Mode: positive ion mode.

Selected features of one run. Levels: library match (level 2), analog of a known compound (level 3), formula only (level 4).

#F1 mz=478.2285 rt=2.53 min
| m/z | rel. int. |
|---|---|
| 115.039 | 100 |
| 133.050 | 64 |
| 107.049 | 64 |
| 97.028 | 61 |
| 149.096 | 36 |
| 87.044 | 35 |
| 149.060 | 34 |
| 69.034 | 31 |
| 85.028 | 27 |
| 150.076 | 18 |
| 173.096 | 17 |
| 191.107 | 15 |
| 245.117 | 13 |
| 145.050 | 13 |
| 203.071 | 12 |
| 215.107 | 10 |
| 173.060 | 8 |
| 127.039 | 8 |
[M+NH4]+ of C21H32O11; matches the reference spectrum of CC(CCc1ccc(O)cc1)OC1OC(COC2OCC(O)(CO)C2O)C(O)C(O)C1O. Stereochemistry is not determined. (Lipids and lipid-like molecules > Fatty Acyls).
Assigned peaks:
69.034 C4H5O+
85.028 C4H5O2+
87.044 C4H7O2+
97.028 C5H5O2+
107.049 C7H7O+
115.039 C5H7O3+
127.039 C6H7O3+
133.050 C5H9O4+
145.050 C6H9O4+
149.060 C9H9O2+
149.096 C10H13O+
150.076 C5H12NO4+
173.060 C11H9O2+
173.096 C12H13O+
191.107 C12H15O2+
203.071 C12H11O3+
215.107 C14H15O2+
245.117 C15H17O3+

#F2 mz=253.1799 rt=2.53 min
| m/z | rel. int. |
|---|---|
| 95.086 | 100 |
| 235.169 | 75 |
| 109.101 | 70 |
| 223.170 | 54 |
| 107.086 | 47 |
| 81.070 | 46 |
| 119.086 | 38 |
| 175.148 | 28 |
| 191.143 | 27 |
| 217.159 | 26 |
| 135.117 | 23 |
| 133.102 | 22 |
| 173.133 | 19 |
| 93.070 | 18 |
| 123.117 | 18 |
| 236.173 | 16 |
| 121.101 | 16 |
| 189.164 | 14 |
Ion C15H25O3+, likely [M+H]+ of C15H24O3; structure open. Estimated probability 0.88.
Assigned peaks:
81.070 C6H9+
93.070 C7H9+
95.086 C7H11+
107.086 C8H11+
109.101 C8H13+
119.086 C9H11+
121.101 C9H13+
123.117 C9H15+
133.102 C10H13+
135.117 C10H15+
173.133 C13H17+ loss of C2H8O3
175.148 C13H19+ loss of C2H6O3
189.164 C14H21+ loss of CH2O2 + H2O
191.143 C13H19O+ loss of C2H6O2
217.159 C15H21O+ loss of 2 H2O
223.170 C14H23O2+ loss of CH2O
235.169 C15H23O2+ loss of H2O

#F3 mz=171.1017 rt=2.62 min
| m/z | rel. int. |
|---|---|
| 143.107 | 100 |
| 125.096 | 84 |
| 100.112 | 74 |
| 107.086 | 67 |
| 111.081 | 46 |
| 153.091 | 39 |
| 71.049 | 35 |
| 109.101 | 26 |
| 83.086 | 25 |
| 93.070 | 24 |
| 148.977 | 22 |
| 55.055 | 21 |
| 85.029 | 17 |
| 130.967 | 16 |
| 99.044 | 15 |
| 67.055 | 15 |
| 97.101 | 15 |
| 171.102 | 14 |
Ion C9H15O3+, likely [M+H]+ of C9H14O3; structure open. Estimated probability 0.93.
Assigned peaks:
55.055 C4H7+
67.055 C5H7+
71.049 C4H7O+
83.086 C6H11+ loss of C3H4O3
85.029 C4H5O2+ loss of C5H10O
93.070 C7H9+ loss of C2H6O3
97.101 C7H13+ loss of C2H2O3
99.044 C5H7O2+ loss of C4H8O
107.086 C8H11+ loss of CH2O2 + H2O
109.101 C8H13+ loss of CH2O3
111.081 C7H11O+ loss of C2H4O2
125.096 C8H13O+ loss of CH2O2
143.107 C8H15O2+ loss of CO
153.091 C9H13O2+ loss of H2O
171.102 C9H15O3+ (precursor)

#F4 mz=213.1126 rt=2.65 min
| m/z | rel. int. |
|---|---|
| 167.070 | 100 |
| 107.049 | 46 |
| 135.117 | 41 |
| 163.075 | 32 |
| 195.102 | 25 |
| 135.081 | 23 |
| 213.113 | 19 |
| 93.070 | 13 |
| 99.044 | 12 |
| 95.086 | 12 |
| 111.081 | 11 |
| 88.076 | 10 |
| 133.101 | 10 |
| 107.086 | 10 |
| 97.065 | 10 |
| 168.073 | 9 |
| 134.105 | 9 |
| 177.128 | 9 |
Composition C11H17O4+; not identified further. Estimated probability 0.99.
Assigned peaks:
93.070 C7H9+
95.086 C7H11+
97.065 C6H9O+
99.044 C5H7O2+
107.049 C7H7O+
107.086 C8H11+
111.081 C7H11O+
133.101 C10H13+ loss of CH4O4
135.081 C9H11O+ loss of C2H6O3
135.117 C10H15+ loss of CH2O4
163.075 C10H11O2+ loss of CH6O2
167.070 C9H11O3+ loss of C2H6O
195.102 C11H15O3+ loss of H2O
213.113 C11H17O4+ (precursor)

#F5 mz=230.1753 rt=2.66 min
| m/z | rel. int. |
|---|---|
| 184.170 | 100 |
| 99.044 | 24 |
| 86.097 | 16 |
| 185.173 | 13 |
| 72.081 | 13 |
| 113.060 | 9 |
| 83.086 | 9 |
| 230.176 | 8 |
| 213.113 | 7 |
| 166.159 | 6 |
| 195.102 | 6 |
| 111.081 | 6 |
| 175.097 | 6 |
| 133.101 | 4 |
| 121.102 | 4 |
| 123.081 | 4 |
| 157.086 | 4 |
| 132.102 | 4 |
Ion C12H24NO3+, likely [M+H]+ of C12H23NO3; structure open. Likely class: Carboxylic acids and derivatives. Estimated probability 0.97.
Assigned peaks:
72.081 C4H10N+
83.086 C6H11+
86.097 C5H12N+
99.044 C5H7O2+
111.081 C7H11O+
113.060 C6H9O2+
121.102 C9H13+
123.081 C8H11O+
132.102 C6H14NO2+ loss of C6H10O
133.101 C10H13+ loss of C2H11NO3
157.086 C8H13O3+ loss of C4H11N
166.159 C11H20N+ loss of CH2O2 + H2O
184.170 C11H22NO+ loss of CH2O2
230.176 C12H24NO3+ (precursor)

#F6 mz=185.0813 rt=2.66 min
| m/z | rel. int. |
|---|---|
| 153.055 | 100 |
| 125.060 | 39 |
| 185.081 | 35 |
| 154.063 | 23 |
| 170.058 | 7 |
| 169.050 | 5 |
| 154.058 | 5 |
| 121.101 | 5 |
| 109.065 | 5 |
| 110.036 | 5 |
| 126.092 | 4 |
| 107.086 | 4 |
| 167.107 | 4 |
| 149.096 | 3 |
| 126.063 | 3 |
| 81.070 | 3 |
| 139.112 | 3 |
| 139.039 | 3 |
Ion C9H13O4+, likely [M+H]+ of C9H12O4; structure open. Estimated probability 0.95.
Chance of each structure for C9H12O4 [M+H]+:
3,4,5-Trimethoxyphenol, COc1cc(O)cc(OC)c1OC 0.27
2,4,5-trimethoxyphenol, COc1cc(OC)c(OC)cc1O 0.14
2,4,6-Trimethoxyphenol, COc1cc(OC)c(O)c(OC)c1 0.03
other 0.56
Assigned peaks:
107.086 C8H11+ loss of CH2O4
109.065 C7H9O+ loss of C2H4O3
125.060 C7H9O2+ loss of C2H4O2
153.055 C8H9O3+ loss of CH4O
154.063 C8H10O3+•
169.050 C8H9O4+ loss of CH4
185.081 C9H13O4+ (precursor)

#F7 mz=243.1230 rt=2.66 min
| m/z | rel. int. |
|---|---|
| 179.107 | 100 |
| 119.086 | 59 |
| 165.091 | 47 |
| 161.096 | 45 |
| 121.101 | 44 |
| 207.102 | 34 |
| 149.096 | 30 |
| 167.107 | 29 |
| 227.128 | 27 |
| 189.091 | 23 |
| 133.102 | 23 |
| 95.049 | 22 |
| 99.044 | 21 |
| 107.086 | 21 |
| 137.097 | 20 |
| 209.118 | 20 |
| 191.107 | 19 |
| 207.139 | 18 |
Formula C12H18O5 ([M+H]+), rings plus double bonds: 4. No structure assigned.
Assigned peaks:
95.049 C6H7O+
99.044 C5H7O2+
107.086 C8H11+
119.086 C9H11+
121.101 C9H13+
133.102 C10H13+
137.097 C9H13O+
149.096 C10H13O+ loss of C2H6O4
161.096 C11H13O+ loss of CH6O4
165.091 C10H13O2+ loss of C2H6O3
167.107 C10H15O2+ loss of C2H4O3
179.107 C11H15O2+ loss of CH2O2 + H2O
189.091 C12H13O2+ loss of 3 H2O
207.102 C12H15O3+ loss of 2 H2O

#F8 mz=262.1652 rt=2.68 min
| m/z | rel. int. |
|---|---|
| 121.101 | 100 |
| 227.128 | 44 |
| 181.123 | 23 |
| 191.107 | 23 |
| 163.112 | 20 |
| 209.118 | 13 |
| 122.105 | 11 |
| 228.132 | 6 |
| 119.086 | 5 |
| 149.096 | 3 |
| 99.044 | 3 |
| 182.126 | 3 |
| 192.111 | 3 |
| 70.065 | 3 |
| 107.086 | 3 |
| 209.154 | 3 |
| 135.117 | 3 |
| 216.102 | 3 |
Ion C12H24NO5+, likely [M+NH4]+ of C12H20O5; structure open. Estimated probability 0.98.
Assigned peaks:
119.086 C9H11+
121.101 C9H13+
163.112 C11H15O+ loss of CH9NO4
181.123 C11H17O2+ loss of CH7NO3
191.107 C12H15O2+ loss of H9NO3
209.118 C12H17O3+ loss of 2 H2O + NH3
227.128 C12H19O4+ loss of H2O + NH3

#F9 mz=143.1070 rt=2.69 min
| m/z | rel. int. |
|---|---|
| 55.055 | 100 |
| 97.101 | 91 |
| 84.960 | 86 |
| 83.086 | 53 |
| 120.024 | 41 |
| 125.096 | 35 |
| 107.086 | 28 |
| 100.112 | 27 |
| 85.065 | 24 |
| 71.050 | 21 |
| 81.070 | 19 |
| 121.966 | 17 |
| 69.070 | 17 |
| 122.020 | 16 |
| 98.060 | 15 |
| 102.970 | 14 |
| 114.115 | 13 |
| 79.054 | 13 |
Ion C8H15O2+, likely [M+H]+ of C8H14O2; structure open. Estimated probability 0.91.
Chance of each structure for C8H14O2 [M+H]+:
CCCC1CCCC(=O)O1 0.11
other 0.89
Assigned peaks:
55.055 C4H7+ loss of C4H8O2
69.070 C5H9+ loss of C3H6O2
71.050 C4H7O+ loss of C4H8O
79.054 C6H7+ loss of C2H8O2
81.070 C6H9+ loss of C2H6O2
83.086 C6H11+ loss of C2H4O2
85.065 C5H9O+ loss of C3H6O
97.101 C7H13+ loss of CH2O2
107.086 C8H11+ loss of 2 H2O
125.096 C8H13O+ loss of H2O

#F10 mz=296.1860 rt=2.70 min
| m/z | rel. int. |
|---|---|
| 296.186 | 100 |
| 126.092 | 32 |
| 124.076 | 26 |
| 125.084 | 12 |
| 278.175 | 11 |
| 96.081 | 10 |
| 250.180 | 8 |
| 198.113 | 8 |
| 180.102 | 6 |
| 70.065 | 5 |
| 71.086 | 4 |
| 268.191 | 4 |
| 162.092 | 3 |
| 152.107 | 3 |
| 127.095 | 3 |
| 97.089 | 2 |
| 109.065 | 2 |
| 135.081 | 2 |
Composition C16H26NO4+; not identified further. Estimated probability 0.99.
Assigned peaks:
70.065 C4H8N+
71.086 C5H11+
96.081 C6H10N+
109.065 C7H9O+
124.076 C7H10NO+
126.092 C7H12NO+
135.081 C9H11O+
152.107 C9H14NO+
162.092 C10H12NO+
180.102 C10H14NO2+
198.113 C10H16NO3+ loss of C6H10O
250.180 C15H24NO2+ loss of CH2O2
268.191 C15H26NO3+ loss of CO
278.175 C16H24NO3+ loss of H2O
296.186 C16H26NO4+ (precursor)

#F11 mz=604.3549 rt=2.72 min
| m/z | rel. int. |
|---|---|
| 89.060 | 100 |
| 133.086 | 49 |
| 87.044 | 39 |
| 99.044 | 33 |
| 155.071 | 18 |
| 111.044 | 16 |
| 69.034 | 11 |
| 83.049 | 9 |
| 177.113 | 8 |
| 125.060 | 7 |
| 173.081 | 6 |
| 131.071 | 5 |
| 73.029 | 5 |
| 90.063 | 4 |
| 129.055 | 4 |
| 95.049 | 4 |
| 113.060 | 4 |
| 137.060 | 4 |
Ion C26H54NO14+, likely [M+NH4]+ of C26H50O14; structure open. Estimated probability 0.95.
Assigned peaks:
69.034 C4H5O+
73.029 C3H5O2+
83.049 C5H7O+
87.044 C4H7O2+
89.060 C4H9O2+
99.044 C5H7O2+
111.044 C6H7O2+
125.060 C7H9O2+
129.055 C6H9O3+
131.071 C6H11O3+
133.086 C6H13O3+
155.071 C8H11O3+
173.081 C8H13O4+
177.113 C8H17O4+

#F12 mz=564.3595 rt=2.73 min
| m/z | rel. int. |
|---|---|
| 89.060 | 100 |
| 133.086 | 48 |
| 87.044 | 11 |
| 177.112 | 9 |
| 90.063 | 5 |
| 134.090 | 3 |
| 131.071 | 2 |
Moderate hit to dodecaethylene glycol, OCCOCCOCCOCCOCCOCCOCCOCCOCCOCCOCCOCCO; C24H50O13 as [M+NH4]+. The formula is firmer than the structure. Compound class: Organooxygen compounds.
Assigned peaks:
87.044 C4H7O2+
89.060 C4H9O2+
131.071 C6H11O3+
133.086 C6H13O3+
177.112 C8H17O4+

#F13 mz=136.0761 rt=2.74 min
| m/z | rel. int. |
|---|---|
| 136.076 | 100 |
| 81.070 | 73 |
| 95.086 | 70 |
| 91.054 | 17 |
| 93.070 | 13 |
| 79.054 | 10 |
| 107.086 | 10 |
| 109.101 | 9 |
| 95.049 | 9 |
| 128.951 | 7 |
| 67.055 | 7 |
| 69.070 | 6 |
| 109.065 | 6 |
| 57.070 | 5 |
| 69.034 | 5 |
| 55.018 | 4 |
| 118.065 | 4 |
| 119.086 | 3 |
Composition C8H10NO+; not identified further. Estimated probability 0.97.
Assigned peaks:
55.018 C3H3O+ loss of C5H7N
67.055 C5H7+ loss of C3H3NO
69.034 C4H5O+ loss of C4H5N
69.070 C5H9+ loss of C3HNO
79.054 C6H7+ loss of C2H3NO
81.070 C6H9+ loss of C2HNO
91.054 C7H7+ loss of CH3NO
93.070 C7H9+ loss of HNCO
95.049 C6H7O+ loss of C2H3N
109.065 C7H9O+ loss of HCN
118.065 C8H8N+ loss of H2O
136.076 C8H10NO+ (precursor)

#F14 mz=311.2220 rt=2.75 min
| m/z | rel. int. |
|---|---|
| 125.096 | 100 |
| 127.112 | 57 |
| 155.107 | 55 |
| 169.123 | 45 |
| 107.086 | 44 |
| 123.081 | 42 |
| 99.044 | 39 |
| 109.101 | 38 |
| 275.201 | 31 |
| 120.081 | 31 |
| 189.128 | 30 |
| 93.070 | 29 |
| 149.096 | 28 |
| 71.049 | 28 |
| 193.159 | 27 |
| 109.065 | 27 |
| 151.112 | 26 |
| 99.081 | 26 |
The ion is best explained as C18H31O4+.
Assigned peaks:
71.049 C4H7O+
93.070 C7H9+
99.044 C5H7O2+
99.081 C6H11O+
107.086 C8H11+
109.065 C7H9O+
109.101 C8H13+
123.081 C8H11O+
125.096 C8H13O+
127.112 C8H15O+
149.096 C10H13O+
151.112 C10H15O+
155.107 C9H15O2+
169.123 C10H17O2+
193.159 C13H21O+
275.201 C18H27O2+ loss of 2 H2O

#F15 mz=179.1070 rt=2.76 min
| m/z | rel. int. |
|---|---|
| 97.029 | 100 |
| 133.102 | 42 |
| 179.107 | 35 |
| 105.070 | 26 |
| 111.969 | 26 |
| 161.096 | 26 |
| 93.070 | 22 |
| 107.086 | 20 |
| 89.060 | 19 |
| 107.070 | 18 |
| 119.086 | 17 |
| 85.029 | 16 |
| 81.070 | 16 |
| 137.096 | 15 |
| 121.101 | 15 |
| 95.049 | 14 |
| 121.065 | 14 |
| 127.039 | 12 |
Composition C11H15O2+; not identified further. Estimated probability 0.99.
Assigned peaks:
81.070 C6H9+ loss of C5H6O2
85.029 C4H5O2+ loss of C7H10
93.070 C7H9+ loss of C4H6O2
95.049 C6H7O+ loss of C5H8O
97.029 C5H5O2+ loss of C6H10
105.070 C8H9+ loss of C3H6O2
107.086 C8H11+ loss of C3H4O2
119.086 C9H11+ loss of C2H4O2
121.065 C8H9O+ loss of C3H6O
121.101 C9H13+ loss of C2H2O2
133.102 C10H13+ loss of CH2O2
137.096 C9H13O+ loss of C2H2O
161.096 C11H13O+ loss of H2O
179.107 C11H15O2+ (precursor)

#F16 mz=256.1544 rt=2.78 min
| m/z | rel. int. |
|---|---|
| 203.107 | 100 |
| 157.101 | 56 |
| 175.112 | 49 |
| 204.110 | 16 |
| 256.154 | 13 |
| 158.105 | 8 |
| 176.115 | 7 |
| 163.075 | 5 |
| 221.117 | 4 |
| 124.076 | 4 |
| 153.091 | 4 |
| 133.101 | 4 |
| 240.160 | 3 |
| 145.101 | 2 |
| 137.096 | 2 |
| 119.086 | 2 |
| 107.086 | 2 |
Composition C13H22NO4+; not identified further. Estimated probability 1.00.
Assigned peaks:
157.101 C12H13+ loss of CH9NO4
163.075 C10H11O2+ loss of C3H11NO2
175.112 C12H15O+ loss of CH7NO3
203.107 C13H15O2+ loss of 2 H2O + NH3
221.117 C13H17O3+ loss of H2O + NH3
256.154 C13H22NO4+ (precursor)

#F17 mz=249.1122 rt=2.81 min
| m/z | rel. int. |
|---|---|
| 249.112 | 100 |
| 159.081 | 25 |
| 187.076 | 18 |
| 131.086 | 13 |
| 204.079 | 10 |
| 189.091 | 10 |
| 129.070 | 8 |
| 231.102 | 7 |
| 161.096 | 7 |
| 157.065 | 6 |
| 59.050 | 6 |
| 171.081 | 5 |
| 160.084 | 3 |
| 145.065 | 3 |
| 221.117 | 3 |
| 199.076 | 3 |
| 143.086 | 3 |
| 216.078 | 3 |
Composition C14H17O4+; not identified further. Estimated probability 1.00.
Assigned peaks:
59.050 C3H7O+
129.070 C10H9+
131.086 C10H11+
143.086 C11H11+
145.065 C10H9O+
157.065 C11H9O+ loss of C3H8O3
159.081 C11H11O+ loss of C3H6O3
161.096 C11H13O+ loss of C3H4O3
171.081 C12H11O+ loss of C2H6O3
187.076 C12H11O2+ loss of C2H6O2
189.091 C12H13O2+ loss of C2H4O2
199.076 C13H11O2+ loss of CH6O2
204.079 C12H12O3+•
216.078 C13H12O3+•
221.117 C13H17O3+ loss of CO
231.102 C14H15O3+ loss of H2O
249.112 C14H17O4+ (precursor)

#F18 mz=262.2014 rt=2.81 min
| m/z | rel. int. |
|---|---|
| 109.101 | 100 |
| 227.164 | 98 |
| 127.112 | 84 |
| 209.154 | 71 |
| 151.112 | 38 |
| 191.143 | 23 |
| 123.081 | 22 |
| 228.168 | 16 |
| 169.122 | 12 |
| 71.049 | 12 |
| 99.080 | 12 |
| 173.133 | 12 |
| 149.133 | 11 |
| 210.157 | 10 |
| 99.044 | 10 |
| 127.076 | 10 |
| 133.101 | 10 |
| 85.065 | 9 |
Ion C13H28NO4+, likely [M+NH4]+ of C13H24O4; structure open. Estimated probability 0.99.
Chance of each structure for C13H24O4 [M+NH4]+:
CC(=O)CCC(O)C1(C)CCC(C(C)(C)O)O1 0.11
other 0.89
Assigned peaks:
71.049 C4H7O+
85.065 C5H9O+
99.044 C5H7O2+
99.080 C6H11O+
109.101 C8H13+
123.081 C8H11O+
127.076 C7H11O2+
127.112 C8H15O+
133.101 C10H13+
149.133 C11H17+
151.112 C10H15O+
169.122 C10H17O2+ loss of C3H11NO2
173.133 C13H17+ loss of H11NO4
191.143 C13H19O+ loss of H9NO3
209.154 C13H21O2+ loss of 2 H2O + NH3
227.164 C13H23O3+ loss of H2O + NH3

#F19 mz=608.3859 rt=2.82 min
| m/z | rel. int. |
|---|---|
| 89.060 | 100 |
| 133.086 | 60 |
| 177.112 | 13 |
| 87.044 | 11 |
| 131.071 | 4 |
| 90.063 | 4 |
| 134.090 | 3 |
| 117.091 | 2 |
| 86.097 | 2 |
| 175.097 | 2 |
[M+NH4]+ of C26H54O14. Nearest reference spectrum HO-PEG13-OH, O(CCOCCOCCOCCO)CCOCCOCCOCCOCCOCCOCCOCCOCCO; the fit is partial, so an isomer is as likely.
Assigned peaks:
87.044 C4H7O2+
89.060 C4H9O2+
117.091 C6H13O2+
133.086 C6H13O3+
177.112 C8H17O4+

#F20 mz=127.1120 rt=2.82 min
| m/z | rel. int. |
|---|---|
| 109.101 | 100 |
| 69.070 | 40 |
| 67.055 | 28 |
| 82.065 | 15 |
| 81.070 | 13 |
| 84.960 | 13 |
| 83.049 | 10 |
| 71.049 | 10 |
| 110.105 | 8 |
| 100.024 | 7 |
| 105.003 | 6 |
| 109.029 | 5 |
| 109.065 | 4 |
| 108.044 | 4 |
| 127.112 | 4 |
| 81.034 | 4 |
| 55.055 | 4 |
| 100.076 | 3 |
Composition C8H15O+; not identified further. Estimated probability 1.00.
Chance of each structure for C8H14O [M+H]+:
sulcatone, CC(=O)CCC=C(C)C 0.32
5-Octen-2-one, CCC=CCCC(C)=O 0.05
5-Methyl-5-hepten-2-one, CC=C(C)CCC(C)=O 0.05
other 0.58
Assigned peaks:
67.055 C5H7+ loss of C3H8O
69.070 C5H9+ loss of C3H6O
71.049 C4H7O+ loss of C4H8
81.070 C6H9+ loss of C2H6O
83.049 C5H7O+ loss of C3H8
109.101 C8H13+ loss of H2O
127.112 C8H15O+ (precursor)

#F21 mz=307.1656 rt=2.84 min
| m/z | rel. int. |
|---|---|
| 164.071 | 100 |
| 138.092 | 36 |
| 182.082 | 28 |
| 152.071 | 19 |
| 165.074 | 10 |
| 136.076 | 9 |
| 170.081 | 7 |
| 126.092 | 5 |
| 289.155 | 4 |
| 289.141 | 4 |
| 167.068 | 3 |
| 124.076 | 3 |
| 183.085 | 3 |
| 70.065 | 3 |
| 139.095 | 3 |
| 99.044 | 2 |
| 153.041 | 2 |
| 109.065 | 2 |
Composition C16H23N2O4+; not identified further. Estimated probability 0.99.
Assigned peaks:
126.092 C7H12NO+
136.076 C8H10NO+
138.092 C8H12NO+
152.071 C8H10NO2+
164.071 C9H10NO2+
170.081 C8H12NO3+
182.082 C9H12NO3+

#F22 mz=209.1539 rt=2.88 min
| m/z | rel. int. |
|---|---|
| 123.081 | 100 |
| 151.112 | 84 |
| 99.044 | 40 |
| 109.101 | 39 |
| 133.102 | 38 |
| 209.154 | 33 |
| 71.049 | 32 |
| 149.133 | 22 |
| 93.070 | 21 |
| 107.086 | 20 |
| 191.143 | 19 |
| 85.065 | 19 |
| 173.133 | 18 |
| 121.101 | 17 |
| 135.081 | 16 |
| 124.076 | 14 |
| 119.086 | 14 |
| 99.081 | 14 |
Composition C13H21O2+; not identified further. Estimated probability 1.00.
Assigned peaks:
71.049 C4H7O+
85.065 C5H9O+
93.070 C7H9+
99.044 C5H7O2+
99.081 C6H11O+
107.086 C8H11+
109.101 C8H13+
119.086 C9H11+ loss of C4H10O2
121.101 C9H13+ loss of C4H8O2
123.081 C8H11O+ loss of C5H10O
133.102 C10H13+ loss of C3H8O2
135.081 C9H11O+ loss of C4H10O
149.133 C11H17+ loss of C2H4O2
151.112 C10H15O+ loss of C3H6O
173.133 C13H17+ loss of 2 H2O
191.143 C13H19O+ loss of H2O
209.154 C13H21O2+ (precursor)

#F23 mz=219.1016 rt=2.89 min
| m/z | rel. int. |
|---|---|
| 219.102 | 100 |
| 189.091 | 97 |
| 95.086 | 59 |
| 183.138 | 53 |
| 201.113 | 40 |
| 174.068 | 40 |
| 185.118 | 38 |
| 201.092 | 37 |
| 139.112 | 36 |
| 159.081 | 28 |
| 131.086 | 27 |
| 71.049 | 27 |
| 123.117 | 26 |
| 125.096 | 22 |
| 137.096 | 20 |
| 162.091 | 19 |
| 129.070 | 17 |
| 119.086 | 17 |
Composition C13H15O3+; not identified further. Estimated probability 1.00.
Assigned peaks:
71.049 C4H7O+
95.086 C7H11+
119.086 C9H11+
129.070 C10H9+ loss of C3H6O3
131.086 C10H11+ loss of C3H4O3
137.096 C9H13O+ loss of C4H2O2
159.081 C11H11O+ loss of C2H4O2
174.068 C11H10O2+•
189.091 C12H13O2+ loss of CH2O
201.092 C13H13O2+ loss of H2O
219.102 C13H15O3+ (precursor)

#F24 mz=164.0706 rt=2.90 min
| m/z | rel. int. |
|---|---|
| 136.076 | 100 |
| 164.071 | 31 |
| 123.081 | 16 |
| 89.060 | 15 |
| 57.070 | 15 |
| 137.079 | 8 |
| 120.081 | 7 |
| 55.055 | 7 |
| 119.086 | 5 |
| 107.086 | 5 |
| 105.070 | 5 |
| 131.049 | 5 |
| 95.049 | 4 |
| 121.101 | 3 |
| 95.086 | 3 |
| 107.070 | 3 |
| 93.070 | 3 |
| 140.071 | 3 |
Composition C9H10NO2+; not identified further. Estimated probability 1.00.
Chance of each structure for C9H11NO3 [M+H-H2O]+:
Tyrosine, NC(Cc1ccc(O)cc1)C(=O)O 0.15
other 0.85
Assigned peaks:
55.055 C4H7+
105.070 C8H9+ loss of CHNO2
120.081 C8H10N+ loss of CO2
136.076 C8H10NO+ loss of CO
164.071 C9H10NO2+ (precursor)

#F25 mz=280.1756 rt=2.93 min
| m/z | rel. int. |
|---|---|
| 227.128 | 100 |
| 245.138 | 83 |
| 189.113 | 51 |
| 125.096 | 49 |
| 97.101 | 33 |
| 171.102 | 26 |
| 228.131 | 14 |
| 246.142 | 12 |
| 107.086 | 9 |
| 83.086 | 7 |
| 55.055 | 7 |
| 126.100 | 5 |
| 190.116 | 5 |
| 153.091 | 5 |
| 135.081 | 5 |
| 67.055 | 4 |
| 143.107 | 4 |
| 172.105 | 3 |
Ion C12H26NO6+, likely [M+NH4]+ of C12H22O6; structure open. Estimated probability 1.00.
Assigned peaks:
55.055 C4H7+
67.055 C5H7+
83.086 C6H11+
97.101 C7H13+
107.086 C8H11+
125.096 C8H13O+
135.081 C9H11O+
153.091 C9H13O2+
171.102 C9H15O3+
189.113 C9H17O4+ loss of C3H9NO2
227.128 C12H19O4+ loss of 2 H2O + NH3
245.138 C12H21O5+ loss of H2O + NH3

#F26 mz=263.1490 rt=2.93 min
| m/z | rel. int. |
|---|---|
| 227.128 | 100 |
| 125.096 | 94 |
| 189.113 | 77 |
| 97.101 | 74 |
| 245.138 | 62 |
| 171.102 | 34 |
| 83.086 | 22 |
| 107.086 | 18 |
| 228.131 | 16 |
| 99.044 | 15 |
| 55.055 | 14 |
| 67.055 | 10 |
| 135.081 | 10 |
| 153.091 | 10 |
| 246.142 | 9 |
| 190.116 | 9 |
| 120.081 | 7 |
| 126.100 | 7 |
[M+H]+ of C12H22O6. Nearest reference: MG 9:1;O2; the fit is partial. Class: monoacylglycerol.
Assigned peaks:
55.055 C4H7+
67.055 C5H7+
83.086 C6H11+
97.101 C7H13+
107.086 C8H11+
125.096 C8H13O+
135.081 C9H11O+
153.091 C9H13O2+
171.102 C9H15O3+ loss of C3H8O3
189.113 C9H17O4+ loss of C3H6O2
227.128 C12H19O4+ loss of 2 H2O
245.138 C12H21O5+ loss of H2O

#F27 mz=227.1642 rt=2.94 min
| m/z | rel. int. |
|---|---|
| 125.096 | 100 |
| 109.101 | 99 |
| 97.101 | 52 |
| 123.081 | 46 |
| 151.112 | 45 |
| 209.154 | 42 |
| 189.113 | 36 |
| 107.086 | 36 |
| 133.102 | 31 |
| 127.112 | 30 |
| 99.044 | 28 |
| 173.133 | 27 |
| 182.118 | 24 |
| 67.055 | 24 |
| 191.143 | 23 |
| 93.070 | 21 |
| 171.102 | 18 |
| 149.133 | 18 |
Ion C13H23O3+, likely [M+H]+ of C13H22O3; structure open. Estimated probability 0.83.
Assigned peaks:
67.055 C5H7+
93.070 C7H9+
97.101 C7H13+
99.044 C5H7O2+
107.086 C8H11+
109.101 C8H13+
123.081 C8H11O+
125.096 C8H13O+
127.112 C8H15O+
133.102 C10H13+ loss of C3H10O3
149.133 C11H17+ loss of C2H6O3
151.112 C10H15O+ loss of C3H8O2
171.102 C9H15O3+ loss of C4H8
173.133 C13H17+ loss of 3 H2O
191.143 C13H19O+ loss of 2 H2O
209.154 C13H21O2+ loss of H2O

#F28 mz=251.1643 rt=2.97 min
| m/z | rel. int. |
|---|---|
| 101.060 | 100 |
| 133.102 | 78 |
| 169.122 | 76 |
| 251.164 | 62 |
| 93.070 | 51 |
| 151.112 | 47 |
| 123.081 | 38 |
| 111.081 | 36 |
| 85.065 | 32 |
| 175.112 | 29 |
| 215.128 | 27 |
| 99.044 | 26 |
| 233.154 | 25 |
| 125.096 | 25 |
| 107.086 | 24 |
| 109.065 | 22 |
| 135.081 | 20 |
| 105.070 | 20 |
Composition C15H23O3+; not identified further. Estimated probability 1.00.
Assigned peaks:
85.065 C5H9O+
93.070 C7H9+
99.044 C5H7O2+
101.060 C5H9O2+
105.070 C8H9+
107.086 C8H11+
109.065 C7H9O+
111.081 C7H11O+
123.081 C8H11O+
125.096 C8H13O+
133.102 C10H13+
135.081 C9H11O+
151.112 C10H15O+
169.122 C10H17O2+ loss of C5H6O
175.112 C12H15O+ loss of C3H8O2
233.154 C15H21O2+ loss of H2O
251.164 C15H23O3+ (precursor)

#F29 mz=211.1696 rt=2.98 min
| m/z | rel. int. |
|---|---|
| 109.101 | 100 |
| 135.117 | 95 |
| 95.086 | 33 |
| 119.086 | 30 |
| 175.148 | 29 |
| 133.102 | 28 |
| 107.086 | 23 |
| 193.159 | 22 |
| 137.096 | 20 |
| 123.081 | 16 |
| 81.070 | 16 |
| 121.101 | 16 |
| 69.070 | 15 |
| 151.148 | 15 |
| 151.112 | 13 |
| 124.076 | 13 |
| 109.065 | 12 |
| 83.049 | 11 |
Composition C13H23O2+; not identified further. Estimated probability 1.00.
Assigned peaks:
69.070 C5H9+
81.070 C6H9+
83.049 C5H7O+
95.086 C7H11+
107.086 C8H11+
109.065 C7H9O+
109.101 C8H13+
121.101 C9H13+ loss of C4H10O2
123.081 C8H11O+ loss of C5H12O
133.102 C10H13+ loss of C3H10O2
135.117 C10H15+ loss of C3H8O2
137.096 C9H13O+ loss of C4H10O
151.112 C10H15O+ loss of C3H8O
151.148 C11H19+ loss of C2H4O2
175.148 C13H19+ loss of 2 H2O
193.159 C13H21O+ loss of H2O
